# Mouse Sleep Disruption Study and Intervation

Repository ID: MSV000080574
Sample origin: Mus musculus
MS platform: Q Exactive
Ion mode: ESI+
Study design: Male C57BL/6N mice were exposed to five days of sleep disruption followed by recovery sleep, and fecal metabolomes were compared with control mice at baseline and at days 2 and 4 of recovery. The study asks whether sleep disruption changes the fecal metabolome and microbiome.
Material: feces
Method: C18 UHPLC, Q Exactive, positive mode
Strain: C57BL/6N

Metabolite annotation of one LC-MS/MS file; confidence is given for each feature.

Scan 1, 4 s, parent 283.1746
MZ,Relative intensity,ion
55.0701,2,
73.0284,13,
85.1017,2,
87.0440,8,C4H7O2+
89.0598,100,C4H9O2+ (piece *CCOCCO)
90.0633,2,
133.0859,61,C6H13O3+ (piece *CCOCCOCCO)
134.0896,2,
152.0571,2,
177.1117,13,C8H17O4+ (piece *CCOCCOCCOCCO)
200.2011,2,
201.9752,2,
227.0459,2,
239.1492,42,C10H23O6+ (loss of C2H4O)
283.1747,4,precursor
Identity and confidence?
Hexaethylene glycol, C12H26O7, [M+H]+, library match (level 2). SMILES OCCOCCOCCOCCOCCOCCO Stereochemistry is not determined. (Organooxygen compounds)

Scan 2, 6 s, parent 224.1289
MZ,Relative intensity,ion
58.0656,17,C3H8N+
60.0812,7,C3H10N+
73.0287,29,C3H5O2+
79.0546,8,C6H7+
81.0700,2,C6H9+
89.0596,15,
91.0544,5,C7H7+
93.0699,31,C7H9+
95.0492,2,C6H7O+
105.0335,2,C7H5O+
113.9638,10,
119.0493,4,C8H7O+
119.0854,2,C9H11+
120.0524,2,
121.0649,22,C8H9O+
131.9745,2,
133.0858,6,
137.9639,4,
141.9587,10,
149.0229,4,
155.9747,20,
156.9840,8,
159.9461,2,
159.9690,9,
165.0547,39,C9H9O3+ (loss of C3H9N)
165.0918,2,C10H13O2+ (loss of C2H5NO)
166.0581,4,
174.9933,5,
176.9812,3,
177.9566,12,
195.1222,2,
199.9959,2,
200.9723,18,
201.9735,4,
207.1384,2,
224.1284,100,precursor
Which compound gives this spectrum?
Ion formula C12H18NO3+; adduct and structure open.

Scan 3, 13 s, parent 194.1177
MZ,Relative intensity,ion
56.0500,3,
58.0656,15,C3H8N+
67.0546,3,
70.0291,2,
70.0655,5,C4H8N+
81.0336,3,C5H5O+
84.0445,8,C4H6NO+
84.0809,69,C5H10N+
85.0842,3,
87.0443,4,C4H7O2+
88.0396,5,C3H6NO2+
89.0598,81,
107.0489,3,C7H7O+ (loss of C4H9NO)
107.0705,6,
107.9598,5,
109.9587,4,
110.0712,3,
128.0193,3,
128.0703,4,C6H10NO2+ (loss of C5H6)
129.0203,7,
129.1021,14,
130.0168,11,
130.0863,11,C6H12NO2+ (loss of C5H4)
133.0858,20,
135.0441,49,C8H7O2+ (loss of C3H9N)
136.0476,4,
145.0286,4,
147.1127,5,
148.0273,2,
149.0120,5,
149.0598,2,
151.0967,3,
170.9729,4,
177.0547,11,
177.1126,3,
194.1176,100,precursor
Annotation?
Ion formula C11H16NO2+; adduct and structure open.
Ranked candidates for C11H16NO2 [M]+: 0.10 (4-carboxyphenyl)methyl-trimethylazanium, C[N+](C)(C)Cc1ccc(C(=O)O)cc1; 0.90 something else

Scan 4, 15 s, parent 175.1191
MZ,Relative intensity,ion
60.0561,80,
70.0654,100,C4H8N+
71.0687,4,
72.0811,7,C4H10N+
84.0809,2,
97.0760,1,
112.0869,9,C5H10N3+ (loss of CH5NO2)
113.0710,8,C5H9N2O+ (loss of CH6N2O)
114.0549,1,
114.1026,2,C5H12N3+ (loss of CH3NO2)
115.0866,5,C5H11N2O+ (loss of CH4N2O)
116.0706,73,C5H10NO2+ (piece *CCCC(N)C(=O)O)
117.0740,4,
130.0975,26,C5H12N3O+ (loss of CH3NO)
131.1015,1,
141.0656,1,
157.1085,6,C6H13N4O+ (loss of H2O)
158.0925,25,C6H12N3O2+ (loss of NH3)
159.0766,14,
159.0960,2,
175.1190,100,precursor
Which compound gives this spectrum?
[M+H]+, C6H14N4O2, N=C(N)NCCCC(N)C(=O)O, Arginine [level 2] No standard was run, so an isomer is possible. Belongs to Carboxylic acids and derivatives.

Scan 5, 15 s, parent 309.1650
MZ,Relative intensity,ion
70.0655,12,
72.0811,12,
81.0337,13,C5H5O+
82.0654,7,C5H8N+
84.0446,7,
84.0810,100,C5H10N+
85.0842,6,
86.0966,15,C5H12N+
96.0444,6,C5H6NO+
97.0285,8,
110.0602,11,C6H8NO+
111.0441,9,C6H7O2+
112.1122,9,
122.0712,6,
128.0706,64,C6H10NO2+
129.1022,8,
129.1386,10,
130.0499,10,
130.0863,37,C6H12NO2+
147.1129,20,C6H15N2O2+
148.0606,7,
164.1070,6,C10H14NO+
170.0636,8,
188.0741,11,
212.1284,6,C11H18NO3+ (loss of CH7NO4)
216.1230,6,
225.1236,53,C11H17N2O3+ (loss of CH8O4)
226.0711,10,
226.1269,7,
237.0870,9,
256.1179,7,C12H18NO5+ (loss of 2 H2O + NH3)
273.1441,37,C12H21N2O5+ (loss of 2 H2O)
274.0918,9,
291.1545,27,C12H23N2O6+ (loss of H2O)
292.1024,19,
309.1653,39,precursor
Annotation?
Tentative: fructosyl-lysine (C12H24N2O7, [M+H]+), NC(CCCCNCC(=O)C(O)C(O)C(O)CO)C(=O)O, or a close isomer. Belongs to Organic acids and derivatives > Carboxylic acids and derivatives.

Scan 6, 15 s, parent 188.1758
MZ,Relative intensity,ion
55.0548,2,
56.0500,2,C3H6N+
58.0656,2,C3H8N+
60.0449,2,C2H6NO+
60.0561,2,
60.0812,6,C3H10N+
69.0702,1,
70.0655,12,C4H8N+
72.0811,100,C4H10N+ (piece *CCCCN)
73.0844,3,
74.0603,2,
84.0445,5,C4H6NO+
84.0809,32,C5H10N+
86.0965,7,C5H12N+
100.0757,47,C5H10NO+ (piece *CCCNC(C)=O)
101.0789,3,
112.1121,1,C7H14N+ (loss of C2H8N2O)
114.0914,4,C6H12NO+ (loss of C3H10N2)
116.0706,5,
117.1023,8,C5H13N2O+ (piece *NCCCNC(C)=O)
118.0863,6,
126.0914,3,
128.0707,1,
129.0657,1,
129.1022,11,
130.0863,22,
143.1180,2,
147.1128,5,
171.1493,22,C9H19N2O+ (loss of NH3)
172.1534,2,
175.1190,2,
188.1757,20,precursor
What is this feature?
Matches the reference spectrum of N1-Acetylspermidine. Formula C9H21N3O, ion [M+H]+, structure CC(=O)NCCCNCCCCN. (Carboximidic acids and derivatives)

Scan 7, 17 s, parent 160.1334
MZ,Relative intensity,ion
55.0547,9,C4H7+
58.0655,1,
59.0496,1,
60.0812,29,C3H10N+
61.0846,1,
70.0654,10,C4H8N+ (loss of C4H10O2)
71.0687,1,
72.0811,4,C4H10N+ (loss of C4H8O2)
83.0493,5,C5H7O+ (loss of C3H11NO)
84.0445,1,
84.0809,7,C5H10N+ (loss of C3H8O2)
86.0601,1,
86.0965,2,C5H12N+ (loss of C3H6O2)
90.0550,4,C3H8NO2+ (loss of C5H10)
100.0757,1,
101.0597,43,C5H9O2+ (loss of C3H9N)
102.0550,1,
102.0630,2,
113.0709,7,
114.0550,2,
114.0912,1,
115.0867,1,
116.0708,1,
126.0914,1,
129.1022,2,
130.0862,3,C6H12NO2+ (loss of C2H6)
133.0345,3,
142.0864,1,
144.0658,1,
144.1018,1,
147.1129,2,
151.0451,1,
160.1333,100,precursor
Identity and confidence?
Ion formula C8H18NO2+; adduct and structure open.

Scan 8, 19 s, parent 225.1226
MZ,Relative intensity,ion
56.0500,5,C3H6N+
60.0449,8,C2H6NO+
69.0338,5,C4H5O+
70.0655,11,C4H8N+
72.0811,18,C4H10N+
73.0287,3,
74.0603,10,C3H8NO+
81.0337,4,C5H5O+
84.0446,9,C4H6NO+
84.0809,100,C5H10N+
85.0286,9,C4H5O2+
85.0842,6,
86.0601,5,C4H8NO+
86.0966,14,C5H12N+
96.0444,27,C5H6NO+
97.0285,7,C5H5O2+
110.0714,8,
112.1121,13,C7H14N+
116.0707,4,
128.0706,4,C6H10NO2+ (loss of C5H7NO)
129.1022,13,
129.1387,7,
130.0864,45,C6H12NO2+ (loss of C5H5NO)
131.0898,4,
140.0341,5,C6H6NO3+ (loss of C5H11N)
143.0895,4,
147.1127,7,
156.0770,3,
161.0996,5,
165.1024,6,C9H13N2O+ (loss of C2H4O2)
175.1192,5,
178.0610,4,
188.0926,6,
206.1031,12,
209.1283,4,
225.1234,44,precursor
What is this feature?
Ion formula C11H17N2O3+; adduct and structure open. Likely class: Carboxylic acids and derivatives.
Ranked candidates: 0.09 2-amino-6-(3-hydroxypyridin-1-ium-1-yl)hexanoic acid, NC(CCCC[n+]1cccc(O)c1)C(=O)O as [M]+; 0.03 NC(CCCCN=Cc1ccco1)C(=O)O as [M+H]+ (in silico); 0.88 something else

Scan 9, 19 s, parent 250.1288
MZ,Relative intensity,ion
55.0547,2,
56.0500,3,
70.0654,3,
72.0811,18,C4H10N+
74.0603,5,C3H8NO+
84.0445,4,
84.0809,12,C5H10N+
86.0965,3,
97.0285,3,
100.0757,5,C5H10NO+
101.0598,6,C5H9O2+
104.0528,4,
112.0756,3,
114.0914,3,
118.0862,6,C5H12NO2+
120.0655,4,
129.0033,5,
130.0863,9,C6H12NO2+
131.0578,7,
136.0758,2,
142.0865,2,
143.0190,5,
147.0139,7,
150.0914,6,C9H12NO+
168.1020,13,C9H14NO2+ (loss of CH6O4)
178.0862,3,
186.1125,62,C9H16NO3+ (loss of CH2O2 + H2O)
187.1160,7,
189.0244,8,
196.0968,12,C10H14NO3+ (loss of 3 H2O)
204.1232,18,C9H18NO4+ (loss of CH2O2)
214.1075,34,C10H16NO4+ (loss of 2 H2O)
215.1110,4,
232.1180,100,C10H18NO5+ (loss of H2O)
233.1214,13,
250.1286,14,precursor
Which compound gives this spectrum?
Likely formula C10H19NO6 ([M+H]+, ion C10H20NO6+).
Ranked candidates for C10H19NO6 [M+H]+: 0.12 CC(C)C(NCC1(O)OCC(O)C1O)C(=O)O (in silico); 0.08 CC(C)C(NCC(=O)C(O)C(O)CO)C(=O)O; 0.80 something else

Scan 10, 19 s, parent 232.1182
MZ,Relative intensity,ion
55.0548,5,C4H7+
60.0449,4,C2H6NO+
60.0561,4,
70.0655,23,C4H8N+
72.0811,100,C4H10N+
74.0603,4,C3H8NO+
84.0445,7,C4H6NO+
84.0809,31,C5H10N+
86.0965,31,C5H12N+
87.0553,4,
100.0506,4,
100.0757,6,C5H10NO+
115.0867,12,
116.0707,9,C5H10NO2+
118.0861,4,
120.0656,4,
126.0913,5,C7H12NO+
128.0706,7,C6H10NO2+
129.1021,8,
130.0864,10,C6H12NO2+
131.0578,7,
133.0607,18,
143.0816,5,
147.1127,4,
158.0926,4,
159.0766,5,
168.1020,11,C9H14NO2+ (loss of CH2O2 + H2O)
173.0920,5,
175.1191,4,
186.1124,39,C9H16NO3+ (loss of CH2O2)
187.1169,4,
196.0964,4,
204.1228,6,C9H18NO4+ (loss of CO)
214.1072,16,C10H16NO4+ (loss of H2O)
216.0980,4,
232.1178,21,precursor
Identity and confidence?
Ion formula C10H18NO5+; adduct and structure open. Likely class: Carboxylic acids and derivatives.

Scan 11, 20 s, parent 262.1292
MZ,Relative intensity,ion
69.0339,12,C4H5O+
70.0655,17,C4H8N+
72.0811,71,C4H10N+
74.0603,11,C3H8NO+
81.0337,19,C5H5O+
84.0445,35,C4H6NO+
84.0809,100,C5H10N+
85.0286,19,C4H5O2+
85.0842,12,
86.0965,23,C5H12N+
88.0393,15,C3H6NO2+
97.0285,30,C5H5O2+
98.9842,14,
102.0550,15,C4H8NO2+
102.0914,12,C5H12NO+
118.0862,38,C5H12NO2+
127.0390,15,C6H7O3+
128.0706,19,C6H10NO2+
129.1022,41,
130.0500,21,C5H8NO3+
130.0863,53,C6H12NO2+
134.0449,13,C4H8NO4+
145.0971,19,
147.1128,30,
148.0604,12,C5H10NO4+
148.1165,12,
173.0922,18,
174.1125,26,C8H16NO3+ (loss of C3H4O3)
180.0656,21,C9H10NO3+ (loss of C2H10O3)
198.1121,25,C10H16NO3+ (loss of CH2O2 + H2O)
216.1232,81,C10H18NO4+ (loss of CH2O2)
226.0702,12,
234.1336,13,C10H20NO5+ (loss of CO)
244.1170,70,C11H18NO5+ (loss of H2O)
245.1181,12,
262.1270,77,precursor
What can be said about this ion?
Ion formula C11H20NO6+; adduct and structure open. Likely class: Carboxylic acids and derivatives.

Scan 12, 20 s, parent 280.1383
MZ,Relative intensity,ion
69.0338,4,
72.0811,23,C4H10N+
81.0337,7,C5H5O+
84.0445,3,
84.0809,17,C5H10N+
85.0285,4,C4H5O2+
86.0965,2,
97.0285,10,C5H5O2+
102.0914,5,C5H12NO+
114.0914,3,
118.0862,23,C5H12NO2+
127.0389,7,C6H7O3+
128.0705,5,C6H10NO2+
130.0499,4,
130.0863,20,C6H12NO2+
131.0581,2,
143.0578,4,
150.0913,3,
161.0685,3,
180.0656,8,C9H10NO3+
196.0969,8,C10H14NO3+ (loss of CH8O4)
198.1125,11,C10H16NO3+ (loss of CH6O4)
208.0605,2,
216.0874,4,
216.1232,48,C10H18NO4+ (loss of CH2O2 + H2O)
217.1266,6,
225.1235,2,
226.0713,6,
234.1337,12,C10H20NO5+ (loss of CH2O2)
244.0819,5,
244.1179,45,C11H18NO5+ (loss of 2 H2O)
245.1213,6,
262.0928,11,
262.1283,100,C11H20NO6+ (loss of H2O)
263.1316,14,
280.1380,5,precursor
What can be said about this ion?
Likely formula C11H21NO7 ([M+H]+, ion C11H22NO7+). Likely class: Carboxylic acids and derivatives.
Ranked candidates for C11H21NO7 [M+H]+: 0.16 N-(1-deoxy-fructopyranos-1-yl)-valine betaine, CC(C)C(NCC1(O)OCC(O)C(O)C1O)C(=O)O; 0.13 N-(1-Deoxy-1-fructosyl)valine, CC(C)C(NCC1(O)OC(CO)C(O)C1O)C(=O)O; 0.11 CC(C)C(NCC(=O)C(O)C(O)C(O)CO)C(=O)O; 0.60 something else
